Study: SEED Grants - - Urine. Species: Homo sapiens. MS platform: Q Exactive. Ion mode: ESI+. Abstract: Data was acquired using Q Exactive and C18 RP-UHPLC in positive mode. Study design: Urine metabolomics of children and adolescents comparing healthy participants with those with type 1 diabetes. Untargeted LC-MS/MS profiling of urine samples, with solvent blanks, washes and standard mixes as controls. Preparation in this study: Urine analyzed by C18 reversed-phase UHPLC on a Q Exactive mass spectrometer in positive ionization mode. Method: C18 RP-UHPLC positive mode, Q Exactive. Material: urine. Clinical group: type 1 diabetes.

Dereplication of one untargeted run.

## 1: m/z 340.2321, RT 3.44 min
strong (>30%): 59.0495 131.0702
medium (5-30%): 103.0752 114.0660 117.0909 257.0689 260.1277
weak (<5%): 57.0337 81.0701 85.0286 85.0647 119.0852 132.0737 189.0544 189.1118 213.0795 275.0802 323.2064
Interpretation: Ion C15H34NO7+, likely [M+NH4]+ of C15H30O7; structure open. Likely class: Organooxygen compounds. Confidence 0.98.
Fragment ions: 59.0495 C3H7O+; 103.0752 C5H11O2+; 117.0909 C6H13O2+; 131.0702 C6H11O3+; 323.2064 C15H31O7+ loss of NH3
Structure candidates for C15H30O7 [M+NH4]+, most likely first: CC(O)COC(C)COC(C)COC(C)COC(C)C(=O)O (in silico), p=0.17; other, p=0.83

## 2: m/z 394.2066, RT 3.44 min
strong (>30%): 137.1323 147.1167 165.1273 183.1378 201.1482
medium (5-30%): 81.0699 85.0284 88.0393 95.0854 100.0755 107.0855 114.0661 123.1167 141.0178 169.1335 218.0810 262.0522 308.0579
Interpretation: Ion C17H32NO9+, likely [M+NH4]+ of C17H28O9; structure open. Confidence 0.95.
Fragment ions: 81.0699 C6H9+; 85.0284 C4H5O2+; 95.0854 C7H11+; 107.0855 C8H11+; 123.1167 C9H15+; 137.1323 C10H17+; 141.0178 C6H5O4+; 147.1167 C11H15+; 165.1273 C11H17O+; 183.1378 C11H19O2+; 201.1482 C11H21O3+

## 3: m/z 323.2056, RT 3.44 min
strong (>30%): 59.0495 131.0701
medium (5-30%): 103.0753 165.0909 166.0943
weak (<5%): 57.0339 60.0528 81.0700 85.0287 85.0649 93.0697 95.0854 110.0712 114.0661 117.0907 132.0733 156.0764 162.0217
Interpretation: Ion C15H31O7+, likely [M+H]+ of C15H30O7; structure open. Likely class: Organooxygen compounds. Confidence 0.97.
Fragment ions: 59.0495 C3H7O+; 103.0753 C5H11O2+; 131.0701 C6H11O3+; 165.0909 C10H13O2+
Structure candidates for C15H30O7 [M+H]+, most likely first: CC(O)COC(C)COC(C)COC(C)COC(C)C(=O)O (in silico), p=0.16; CC(O)COC(C)COC(C)COC(C)COCCC(=O)O, p=0.03; other, p=0.81

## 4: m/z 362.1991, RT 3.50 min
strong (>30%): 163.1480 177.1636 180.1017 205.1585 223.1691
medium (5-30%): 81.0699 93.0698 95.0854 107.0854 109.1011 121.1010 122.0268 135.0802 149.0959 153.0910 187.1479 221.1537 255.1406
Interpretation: Ion C17H32NO5S+, likely [M+H]+ of C17H31NO5S; structure open. Confidence 0.90.
Fragment ions: 81.0699 C6H9+; 93.0698 C7H9+; 95.0854 C7H11+; 107.0854 C8H11+; 109.1011 C8H13+; 121.1010 C9H13+; 122.0268 C3H8NO2S+; 135.0802 C9H11O+; 149.0959 C10H13O+; 153.0910 C9H13O2+; 163.1480 C12H19+; 177.1636 C13H21+; 180.1017 C10H14NO2+; 187.1479 C14H19+; 205.1585 C14H21O+; 221.1537 C14H21O2+; 223.1691 C14H23O2+; 255.1406 C14H23O2S+

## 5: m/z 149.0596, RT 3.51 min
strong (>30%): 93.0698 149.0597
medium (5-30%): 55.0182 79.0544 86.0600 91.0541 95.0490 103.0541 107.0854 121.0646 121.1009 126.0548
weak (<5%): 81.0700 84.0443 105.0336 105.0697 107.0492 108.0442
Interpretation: Ion formula C9H9O2+; adduct and structure open. Confidence 0.99.
Fragment ions: 55.0182 C3H3O+ loss of C6H6O; 79.0544 C6H7+ loss of C3H2O2; 91.0541 C7H7+ loss of C2H2O2; 93.0698 C7H9+ loss of C2O2; 95.0490 C6H7O+ loss of C3H2O; 103.0541 C8H7+ loss of CH2O2; 105.0336 C7H5O+ loss of C2H4O; 105.0697 C8H9+ loss of CO2; 107.0492 C7H7O+ loss of C2H2O; 121.0646 C8H9O+ loss of CO; 149.0597 C9H9O2+ precursor

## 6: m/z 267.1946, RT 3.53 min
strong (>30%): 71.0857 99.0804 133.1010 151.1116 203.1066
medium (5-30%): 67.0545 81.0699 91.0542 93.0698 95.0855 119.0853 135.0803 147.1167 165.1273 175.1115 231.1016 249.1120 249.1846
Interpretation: Ion formula C16H27O3+; adduct and structure open. Confidence 0.99.
Fragment ions: 67.0545 C5H7+; 71.0857 C5H11+; 81.0699 C6H9+; 91.0542 C7H7+; 93.0698 C7H9+; 95.0855 C7H11+; 99.0804 C6H11O+; 119.0853 C9H11+; 133.1010 C10H13+; 135.0803 C9H11O+; 147.1167 C11H15+; 151.1116 C10H15O+; 165.1273 C11H17O+; 249.1846 C16H25O2+ loss of H2O

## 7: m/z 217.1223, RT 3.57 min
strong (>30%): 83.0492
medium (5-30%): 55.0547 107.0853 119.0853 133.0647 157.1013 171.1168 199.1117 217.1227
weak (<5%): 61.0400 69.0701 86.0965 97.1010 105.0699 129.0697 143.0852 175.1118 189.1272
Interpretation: Ion formula C14H17O2+; adduct and structure open. Confidence 1.00.
Fragment ions: 55.0547 C4H7+; 83.0492 C5H7O+; 107.0853 C8H11+; 119.0853 C9H11+ loss of C5H6O2; 133.0647 C9H9O+ loss of C5H8O; 157.1013 C12H13+ loss of C2H4O2; 171.1168 C13H15+ loss of CH2O2; 189.1272 C13H17O+ loss of CO; 199.1117 C14H15O+ loss of H2O; 217.1227 C14H17O2+ precursor

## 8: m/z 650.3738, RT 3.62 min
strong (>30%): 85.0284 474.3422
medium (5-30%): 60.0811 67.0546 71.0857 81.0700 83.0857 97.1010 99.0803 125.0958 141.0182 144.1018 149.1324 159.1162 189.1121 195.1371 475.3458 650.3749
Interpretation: Ion C31H56NO13+, likely [M+H]+ of C31H55NO13; structure open. Confidence 0.93.
Fragment ions: 60.0811 C3H10N+; 67.0546 C5H7+; 71.0857 C5H11+; 81.0700 C6H9+; 83.0857 C6H11+; 85.0284 C4H5O2+; 97.1010 C7H13+; 99.0803 C6H11O+; 125.0958 C8H13O+; 141.0182 C6H5O4+; 144.1018 C7H14NO2+; 149.1324 C11H17+; 159.1162 C12H15+; 189.1121 C9H17O4+; 195.1371 C12H19O2+; 474.3422 C25H48NO7+; 650.3749 C31H56NO13+ precursor

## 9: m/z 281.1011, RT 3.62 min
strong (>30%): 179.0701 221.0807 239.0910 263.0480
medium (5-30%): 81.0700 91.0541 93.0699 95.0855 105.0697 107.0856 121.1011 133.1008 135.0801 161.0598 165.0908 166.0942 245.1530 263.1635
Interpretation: Ion formula C14H17O6+; adduct and structure open. Confidence 0.91.
Fragment ions: 81.0700 C6H9+; 91.0541 C7H7+; 93.0699 C7H9+; 95.0855 C7H11+; 105.0697 C8H9+; 107.0856 C8H11+; 121.1011 C9H13+; 133.1008 C10H13+; 135.0801 C9H11O+; 161.0598 C10H9O2+; 165.0908 C10H13O2+; 179.0701 C10H11O3+; 221.0807 C12H13O4+ loss of C2H4O2; 239.0910 C12H15O5+ loss of C2H2O

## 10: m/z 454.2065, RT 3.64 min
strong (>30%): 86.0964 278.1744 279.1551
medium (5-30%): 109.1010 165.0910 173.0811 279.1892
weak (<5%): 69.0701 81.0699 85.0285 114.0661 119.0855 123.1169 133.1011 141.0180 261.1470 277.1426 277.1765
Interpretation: Ion C22H32NO9+, likely [M+H]+ of C22H31NO9; structure open. Likely class: Organooxygen compounds. Confidence 0.92.
Fragment ions: 86.0964 C5H12N+; 109.1010 C8H13+; 141.0180 C6H5O4+; 165.0910 C10H13O2+; 173.0811 C8H13O4+; 278.1744 C16H24NO3+
Structure candidates for C22H31NO9 [M+H]+, most likely first: O=C(O)C1OC(Oc2cc(CCCCC(=O)N3CCCCC3)ccc2O)C(O)C(O)C1O (in silico), p=0.09; O=C(O)C1OC(Oc2ccc(CCCCC(=O)N3CCCCC3)cc2O)C(O)C(O)C1O (in silico), p=0.07; other, p=0.84

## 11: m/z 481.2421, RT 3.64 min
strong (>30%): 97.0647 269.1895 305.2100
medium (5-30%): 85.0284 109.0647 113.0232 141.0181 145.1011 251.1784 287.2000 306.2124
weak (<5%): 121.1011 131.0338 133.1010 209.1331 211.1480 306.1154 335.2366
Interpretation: Ion C25H37O9+, likely [M+H]+ of C25H36O9; structure open. Likely class: Steroids and steroid derivatives. Confidence 0.98.
Fragment ions: 85.0284 C4H5O2+; 97.0647 C6H9O+; 109.0647 C7H9O+; 113.0232 C5H5O3+; 121.1011 C9H13+; 131.0338 C5H7O4+; 133.1010 C10H13+; 141.0181 C6H5O4+; 145.1011 C11H13+; 209.1331 C16H17+; 211.1480 C16H19+; 251.1784 C19H23+; 269.1895 C19H25O+; 287.2000 C19H27O2+; 305.2100 C19H29O3+; 335.2366 C24H31O+

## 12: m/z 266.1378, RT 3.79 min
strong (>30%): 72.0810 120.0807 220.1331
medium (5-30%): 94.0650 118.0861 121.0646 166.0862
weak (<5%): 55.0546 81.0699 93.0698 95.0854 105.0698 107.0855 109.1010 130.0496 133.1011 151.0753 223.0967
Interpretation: Ion formula C14H20NO4+; adduct and structure open. Likely class: Carboxylic acids and derivatives. Confidence 0.99.
Fragment ions: 55.0546 C4H7+; 72.0810 C4H10N+; 93.0698 C7H9+; 94.0650 C6H8N+; 105.0698 C8H9+; 118.0861 C5H12NO2+; 120.0807 C8H10N+; 121.0646 C8H9O+; 130.0496 C5H8NO3+; 166.0862 C9H12NO2+; 220.1331 C13H18NO2+ loss of CH2O2

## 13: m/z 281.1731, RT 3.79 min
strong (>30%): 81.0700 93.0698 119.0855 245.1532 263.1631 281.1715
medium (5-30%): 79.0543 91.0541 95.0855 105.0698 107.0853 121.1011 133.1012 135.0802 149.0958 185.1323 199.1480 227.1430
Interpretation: Ion formula C16H25O4+; adduct and structure open. Confidence 1.00.
Fragment ions: 79.0543 C6H7+; 81.0700 C6H9+; 91.0541 C7H7+; 93.0698 C7H9+; 95.0855 C7H11+; 105.0698 C8H9+; 107.0853 C8H11+; 119.0855 C9H11+; 121.1011 C9H13+; 133.1012 C10H13+; 135.0802 C9H11O+; 149.0958 C10H13O+; 185.1323 C14H17+ loss of C2H8O4; 199.1480 C15H19+ loss of CH6O4; 227.1430 C16H19O+ loss of 3 H2O; 245.1532 C16H21O2+ loss of 2 H2O; 263.1631 C16H23O3+ loss of H2O; 281.1715 C16H25O4+ precursor
Structure candidates for C16H24O4 [M+H]+, most likely first: CC1CCCC=CC2CC(O)CC2C(O)C=CC(=O)O1, p=0.18; other, p=0.82

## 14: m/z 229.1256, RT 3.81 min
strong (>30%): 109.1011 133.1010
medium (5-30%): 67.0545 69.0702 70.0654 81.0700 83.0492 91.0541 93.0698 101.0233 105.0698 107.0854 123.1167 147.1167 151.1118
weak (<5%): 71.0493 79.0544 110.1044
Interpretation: Ion formula C12H21O2S+; adduct and structure open. Confidence 0.97.
Fragment ions: 67.0545 C5H7+; 69.0702 C5H9+; 71.0493 C4H7O+; 79.0544 C6H7+; 81.0700 C6H9+; 83.0492 C5H7O+; 91.0541 C7H7+; 93.0698 C7H9+; 105.0698 C8H9+; 107.0854 C8H11+; 109.1011 C8H13+; 123.1167 C9H15+; 133.1010 C10H13+ loss of C2H8O2S; 147.1167 C11H15+ loss of CH6O2S; 151.1118 C10H15O+ loss of C2H6OS

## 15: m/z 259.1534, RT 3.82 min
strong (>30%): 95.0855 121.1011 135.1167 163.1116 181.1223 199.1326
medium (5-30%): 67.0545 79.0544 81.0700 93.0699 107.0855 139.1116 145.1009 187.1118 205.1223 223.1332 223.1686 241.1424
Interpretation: Ion C13H23O5+, likely [M+H]+ of C13H22O5; structure open. Confidence 0.97.
Fragment ions: 67.0545 C5H7+; 79.0544 C6H7+; 81.0700 C6H9+; 93.0699 C7H9+; 95.0855 C7H11+; 107.0855 C8H11+; 121.1011 C9H13+; 135.1167 C10H15+; 139.1116 C9H15O+; 145.1009 C11H13+; 163.1116 C11H15O+ loss of C2H8O4; 181.1223 C11H17O2+ loss of C2H6O3; 187.1118 C13H15O+ loss of H8O4; 199.1326 C11H19O3+ loss of C2H4O2; 205.1223 C13H17O2+ loss of 3 H2O; 223.1332 C13H19O3+ loss of 2 H2O; 241.1424 C13H21O4+ loss of H2O
Structure candidates for C13H22O5 [M+H]+, most likely first: 7-[(2R,5R)-5-(carboxymethyl)oxolan-2-yl]heptanoic acid, O=C(O)CCCCCCC1CCC(CC(=O)O)O1, p=0.38; other, p=0.62

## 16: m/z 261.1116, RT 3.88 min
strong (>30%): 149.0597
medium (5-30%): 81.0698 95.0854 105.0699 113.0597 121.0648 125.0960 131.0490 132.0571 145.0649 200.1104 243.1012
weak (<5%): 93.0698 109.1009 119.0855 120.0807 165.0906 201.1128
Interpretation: Ion formula C15H17O4+; adduct and structure open. Likely class: Prenol lipids. Confidence 1.00.
Fragment ions: 81.0698 C6H9+; 95.0854 C7H11+; 105.0699 C8H9+; 109.1009 C8H13+; 113.0597 C6H9O2+; 119.0855 C9H11+; 121.0648 C8H9O+; 125.0960 C8H13O+; 131.0490 C9H7O+; 145.0649 C10H9O+; 149.0597 C9H9O2+; 165.0906 C10H13O2+ loss of C5H4O2; 243.1012 C15H15O3+ loss of H2O

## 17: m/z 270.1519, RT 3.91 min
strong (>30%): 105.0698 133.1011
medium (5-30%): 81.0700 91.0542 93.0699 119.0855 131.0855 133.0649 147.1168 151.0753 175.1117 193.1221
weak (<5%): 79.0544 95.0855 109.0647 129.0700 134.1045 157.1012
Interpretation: Ion formula probably C14H24NO2S+. This ion alone may not settle the call. Confidence 0.83.
Fragment ions: 79.0544 C6H7+; 81.0700 C6H9+; 91.0542 C7H7+; 93.0699 C7H9+; 105.0698 C8H9+; 119.0855 C9H11+; 129.0700 C10H9+; 131.0855 C10H11+; 133.0649 C9H9O+; 133.1011 C10H13+; 147.1168 C11H15+; 151.0753 C9H11O2+; 157.1012 C12H13+; 175.1117 C12H15O+ loss of C2H9NOS; 193.1221 C12H17O2+ loss of C2H7NS

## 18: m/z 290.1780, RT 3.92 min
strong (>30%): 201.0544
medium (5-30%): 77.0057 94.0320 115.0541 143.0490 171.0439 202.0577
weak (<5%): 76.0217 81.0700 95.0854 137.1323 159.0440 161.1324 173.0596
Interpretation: Unassigned.

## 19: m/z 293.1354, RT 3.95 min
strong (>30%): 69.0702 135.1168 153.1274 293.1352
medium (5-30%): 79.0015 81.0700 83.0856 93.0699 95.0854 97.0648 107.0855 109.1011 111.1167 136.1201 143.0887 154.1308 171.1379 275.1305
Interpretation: Ion formula C14H22NaO5+; adduct and structure open. This ion alone may not settle the call. Confidence 0.90.
Fragment ions: 69.0702 C5H9+; 79.0015 CH3O4+; 81.0700 C6H9+; 83.0856 C6H11+; 93.0699 C7H9+; 95.0854 C7H11+; 97.0648 C6H9O+; 107.0855 C8H11+; 109.1011 C8H13+; 111.1167 C8H15+; 135.1168 C10H15+; 153.1274 C10H17O+; 171.1379 C10H19O2+; 293.1352 C14H22NaO5+ precursor

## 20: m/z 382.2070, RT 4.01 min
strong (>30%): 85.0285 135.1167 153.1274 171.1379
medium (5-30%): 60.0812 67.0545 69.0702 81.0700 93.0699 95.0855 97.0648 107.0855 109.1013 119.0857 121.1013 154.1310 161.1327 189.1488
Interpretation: Ion C16H32NO9+, likely [M+NH4]+ of C16H28O9; structure open. Confidence 0.98.
Fragment ions: 67.0545 C5H7+; 69.0702 C5H9+; 81.0700 C6H9+; 85.0285 C4H5O2+; 93.0699 C7H9+; 95.0855 C7H11+; 97.0648 C6H9O+; 107.0855 C8H11+; 109.1013 C8H13+; 119.0857 C9H11+; 121.1013 C9H13+; 135.1167 C10H15+; 153.1274 C10H17O+; 161.1327 C12H17+; 171.1379 C10H19O2+; 189.1488 C10H21O3+

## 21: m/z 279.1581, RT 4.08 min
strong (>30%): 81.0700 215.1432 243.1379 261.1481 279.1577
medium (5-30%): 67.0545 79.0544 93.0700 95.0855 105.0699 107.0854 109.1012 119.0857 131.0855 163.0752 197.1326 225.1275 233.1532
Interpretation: Ion formula C16H23O4+; adduct and structure open. Confidence 1.00.
Fragment ions: 67.0545 C5H7+; 79.0544 C6H7+; 81.0700 C6H9+; 93.0700 C7H9+; 95.0855 C7H11+; 105.0699 C8H9+; 107.0854 C8H11+; 109.1012 C8H13+; 119.0857 C9H11+; 131.0855 C10H11+; 163.0752 C10H11O2+; 197.1326 C15H17+ loss of CH6O4; 215.1432 C15H19O+ loss of CH2O2 + H2O; 225.1275 C16H17O+ loss of 3 H2O; 233.1532 C15H21O2+ loss of CH2O2; 243.1379 C16H19O2+ loss of 2 H2O; 261.1481 C16H21O3+ loss of H2O; 279.1577 C16H23O4+ precursor

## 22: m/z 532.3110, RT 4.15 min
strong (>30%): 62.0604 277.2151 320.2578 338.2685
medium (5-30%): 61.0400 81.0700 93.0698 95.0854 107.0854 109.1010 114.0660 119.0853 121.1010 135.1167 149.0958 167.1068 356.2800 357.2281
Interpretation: Ion formula C26H46NO10+; adduct and structure open. Confidence 0.94.
Fragment ions: 62.0604 C2H8NO+; 81.0700 C6H9+; 93.0698 C7H9+; 95.0854 C7H11+; 107.0854 C8H11+; 109.1010 C8H13+; 119.0853 C9H11+; 121.1010 C9H13+; 135.1167 C10H15+; 149.0958 C10H13O+; 167.1068 C10H15O2+; 277.2151 C18H29O2+; 320.2578 C20H34NO2+; 338.2685 C20H36NO3+; 356.2800 C20H38NO4+; 357.2281 C19H33O6+

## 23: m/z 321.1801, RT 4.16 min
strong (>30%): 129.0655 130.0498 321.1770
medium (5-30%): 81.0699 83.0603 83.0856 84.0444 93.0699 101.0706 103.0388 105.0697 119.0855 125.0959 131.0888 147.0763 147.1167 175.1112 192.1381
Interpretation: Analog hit: FA 10:3 amide of glutamine | [M+H]+ | delta +26.0157 | +C2H2. That gives C17H24N2O4 ([M+H]+). Treat the relationship as a lead only.
Fragment ions: 81.0699 C6H9+; 83.0603 C4H7N2+; 84.0444 C4H6NO+; 93.0699 C7H9+; 101.0706 C4H9N2O+; 105.0697 C8H9+; 119.0855 C9H11+; 129.0655 C5H9N2O2+; 130.0498 C5H8NO3+; 147.0763 C5H11N2O3+; 147.1167 C11H15+; 175.1112 C12H15O+; 192.1381 C12H18NO+; 321.1770 C17H25N2O4+ precursor

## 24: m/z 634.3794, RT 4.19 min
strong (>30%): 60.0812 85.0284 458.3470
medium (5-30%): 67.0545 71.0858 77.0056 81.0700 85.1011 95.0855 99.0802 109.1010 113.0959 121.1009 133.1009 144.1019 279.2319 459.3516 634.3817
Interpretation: Ion C31H56NO12+, likely [M+H]+ of C31H55NO12; structure open. Confidence 0.95.
Fragment ions: 60.0812 C3H10N+; 67.0545 C5H7+; 71.0858 C5H11+; 81.0700 C6H9+; 85.0284 C4H5O2+; 85.1011 C6H13+; 95.0855 C7H11+; 99.0802 C6H11O+; 109.1010 C8H13+; 113.0959 C7H13O+; 121.1009 C9H13+; 133.1009 C10H13+; 144.1019 C7H14NO2+; 279.2319 C18H31O2+; 458.3470 C25H48NO6+; 634.3817 C31H56NO12+ precursor

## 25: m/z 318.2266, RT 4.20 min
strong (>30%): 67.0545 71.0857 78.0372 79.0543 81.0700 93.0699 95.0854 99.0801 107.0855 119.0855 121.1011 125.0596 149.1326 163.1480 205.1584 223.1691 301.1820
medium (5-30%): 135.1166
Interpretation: Ion formula C16H32NO5+; adduct and structure open. Confidence 0.99.
Fragment ions: 67.0545 C5H7+; 71.0857 C5H11+; 79.0543 C6H7+; 81.0700 C6H9+; 93.0699 C7H9+; 95.0854 C7H11+; 99.0801 C6H11O+; 107.0855 C8H11+; 119.0855 C9H11+; 121.1011 C9H13+; 125.0596 C7H9O2+; 135.1166 C10H15+; 149.1326 C11H17+; 163.1480 C12H19+; 205.1584 C14H21O+; 223.1691 C14H23O2+ loss of C2H9NO3

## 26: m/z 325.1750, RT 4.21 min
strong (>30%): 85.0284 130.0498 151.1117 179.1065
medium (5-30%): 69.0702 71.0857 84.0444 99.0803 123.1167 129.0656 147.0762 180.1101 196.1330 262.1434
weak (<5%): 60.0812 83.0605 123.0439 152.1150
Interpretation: Ion C16H25N2O5+, likely [M+H]+ of C16H24N2O5; structure open. Likely class: Carboxylic acids and derivatives. Confidence 0.96.
Fragment ions: 60.0812 C3H10N+; 69.0702 C5H9+; 71.0857 C5H11+; 83.0605 C4H7N2+; 84.0444 C4H6NO+; 85.0284 C4H5O2+; 99.0803 C6H11O+; 123.0439 C7H7O2+; 123.1167 C9H15+; 129.0656 C5H9N2O2+; 130.0498 C5H8NO3+; 147.0762 C5H11N2O3+; 151.1117 C10H15O+; 179.1065 C11H15O2+; 196.1330 C11H18NO2+; 262.1434 C15H20NO3+ loss of CH5NO2

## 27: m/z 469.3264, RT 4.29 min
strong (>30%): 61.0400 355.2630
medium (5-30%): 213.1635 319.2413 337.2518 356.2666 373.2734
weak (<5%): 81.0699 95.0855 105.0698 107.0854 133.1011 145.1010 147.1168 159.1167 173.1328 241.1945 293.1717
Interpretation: Ion C25H45N2O6+, likely [M+NH4]+ of C25H41NO6; structure open. Confidence 0.84.
Fragment ions: 81.0699 C6H9+; 95.0855 C7H11+; 107.0854 C8H11+; 133.1011 C10H13+; 145.1010 C11H13+; 159.1167 C12H15+; 213.1635 C16H21+; 241.1945 C18H25+; 293.1717 C12H25N2O6+; 319.2413 C24H31+; 337.2518 C24H33O+; 355.2630 C24H35O2+; 373.2734 C24H37O3+ loss of CH8N2O3
Structure candidates for C25H41NO6 [M+NH4]+, most likely first: CC(CCC(=O)O)C1CCC2C3C(O)CC4CC(OC(N)=O)CCC4(C)C3CC(O)C12C (in silico), p=0.22; other, p=0.78

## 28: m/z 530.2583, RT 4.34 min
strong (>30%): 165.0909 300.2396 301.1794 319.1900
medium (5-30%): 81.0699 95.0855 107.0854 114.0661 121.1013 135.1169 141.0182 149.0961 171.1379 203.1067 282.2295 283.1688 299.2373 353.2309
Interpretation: Ion C25H40NO11+, likely [M+NH4]+ of C25H36O11; structure open. Confidence 0.97.
Fragment ions: 81.0699 C6H9+; 95.0855 C7H11+; 107.0854 C8H11+; 121.1013 C9H13+; 135.1169 C10H15+; 141.0182 C6H5O4+; 149.0961 C10H13O+; 165.0909 C10H13O2+; 171.1379 C10H19O2+; 203.1067 C13H15O2+; 283.1688 C19H23O2+; 299.2373 C21H31O+; 301.1794 C19H25O3+; 319.1900 C19H27O4+; 353.2309 C20H33O5+

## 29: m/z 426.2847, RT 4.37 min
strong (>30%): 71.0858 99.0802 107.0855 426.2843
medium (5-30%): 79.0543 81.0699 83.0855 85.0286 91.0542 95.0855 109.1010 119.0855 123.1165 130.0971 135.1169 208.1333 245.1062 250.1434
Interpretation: Lipid: CAR 16:3;O2 (C23H39NO6, [M+H]+).
Fragment ions: 71.0858 C5H11+; 79.0543 C6H7+; 81.0699 C6H9+; 83.0855 C6H11+; 85.0286 C4H5O2+; 91.0542 C7H7+; 95.0855 C7H11+; 99.0802 C6H11O+; 107.0855 C8H11+; 109.1010 C8H13+; 119.0855 C9H11+; 123.1165 C9H15+; 135.1169 C10H15+; 208.1333 C12H18NO2+; 250.1434 C14H20NO3+; 426.2843 C23H40NO6+ precursor
